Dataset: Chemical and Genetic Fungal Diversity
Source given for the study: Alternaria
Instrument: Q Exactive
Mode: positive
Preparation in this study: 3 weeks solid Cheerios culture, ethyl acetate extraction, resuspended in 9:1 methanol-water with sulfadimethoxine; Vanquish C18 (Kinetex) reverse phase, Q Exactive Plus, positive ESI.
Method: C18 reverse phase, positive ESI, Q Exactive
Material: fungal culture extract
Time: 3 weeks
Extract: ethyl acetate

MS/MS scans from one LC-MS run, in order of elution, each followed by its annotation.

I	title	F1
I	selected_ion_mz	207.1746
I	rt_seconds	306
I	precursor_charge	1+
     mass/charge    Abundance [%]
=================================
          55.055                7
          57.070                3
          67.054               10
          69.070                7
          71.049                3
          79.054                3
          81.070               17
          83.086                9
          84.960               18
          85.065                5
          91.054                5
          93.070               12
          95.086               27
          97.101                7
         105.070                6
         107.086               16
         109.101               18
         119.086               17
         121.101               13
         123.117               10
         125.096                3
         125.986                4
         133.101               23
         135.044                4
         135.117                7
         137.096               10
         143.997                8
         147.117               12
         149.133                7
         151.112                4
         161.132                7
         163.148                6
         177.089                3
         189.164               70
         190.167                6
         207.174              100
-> The ion is C14H23O+.
Assigned peaks: 207.174 = C14H23O+ precursor; 189.164 = C14H21+ loss of H2O; 163.148 = C12H19+ loss of C2H4O; 161.132 = C12H17+ loss of C2H6O; 151.112 = C10H15O+ loss of C4H8; 149.133 = C11H17+ loss of C3H6O; 147.117 = C11H15+ loss of C3H8O; 137.096 = C9H13O+ loss of C5H10; 135.117 = C10H15+ loss of C4H8O; 133.101 = C10H13+ loss of C4H10O; 125.096 = C8H13O+ loss of C6H10; 123.117 = C9H15+ loss of C5H8O; 121.101 = C9H13+ loss of C5H10O; 119.086 = C9H11+ loss of C5H12O; 109.101 = C8H13+ loss of C6H10O; 107.086 = C8H11+; 105.070 = C8H9+; 97.101 = C7H13+; 95.086 = C7H11+; 93.070 = C7H9+; 91.054 = C7H7+; 85.065 = C5H9O+; 83.086 = C6H11+; 81.070 = C6H9+; 79.054 = C6H7+; 71.049 = C4H7O+; 69.070 = C5H9+; 67.054 = C5H7+; 57.070 = C4H9+; 55.055 = C4H7+

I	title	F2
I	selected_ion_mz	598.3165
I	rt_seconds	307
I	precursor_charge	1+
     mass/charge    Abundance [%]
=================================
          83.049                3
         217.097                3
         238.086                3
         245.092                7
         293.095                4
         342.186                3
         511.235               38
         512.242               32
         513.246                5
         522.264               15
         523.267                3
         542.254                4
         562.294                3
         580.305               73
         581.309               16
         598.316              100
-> The ion is best explained as C30H41FN7O5+.
Assigned peaks: 598.316 = C30H41FN7O5+ precursor; 580.305 = C30H39FN7O4+ loss of H2O; 562.294 = C30H37FN7O3+ loss of 2 H2O; 542.254 = C26H33FN7O5+ loss of C4H8; 512.242 = C25H31FN7O4+ loss of C5H10O; 511.235 = C27H32FN4O5+ loss of C3H9N3; 245.092 = C13H13N2O3+; 238.086 = C15H12NO2+; 217.097 = C12H13N2O2+; 83.049 = C5H7O+

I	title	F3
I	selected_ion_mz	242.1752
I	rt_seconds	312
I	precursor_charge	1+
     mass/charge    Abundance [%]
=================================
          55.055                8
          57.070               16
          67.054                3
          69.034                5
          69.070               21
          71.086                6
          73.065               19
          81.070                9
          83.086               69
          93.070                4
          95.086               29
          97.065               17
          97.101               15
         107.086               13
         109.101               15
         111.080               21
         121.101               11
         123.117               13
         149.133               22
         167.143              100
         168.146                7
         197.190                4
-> The ion is C13H24NO3+.
Assigned peaks: 167.143 = C11H19O+ loss of C2H5NO2; 149.133 = C11H17+ loss of C2H7NO3; 123.117 = C9H15+; 121.101 = C9H13+; 111.080 = C7H11O+; 109.101 = C8H13+; 107.086 = C8H11+; 97.101 = C7H13+; 97.065 = C6H9O+; 95.086 = C7H11+; 83.086 = C6H11+; 81.070 = C6H9+; 73.065 = C4H9O+; 71.086 = C5H11+; 69.070 = C5H9+; 69.034 = C4H5O+; 57.070 = C4H9+; 55.055 = C4H7+
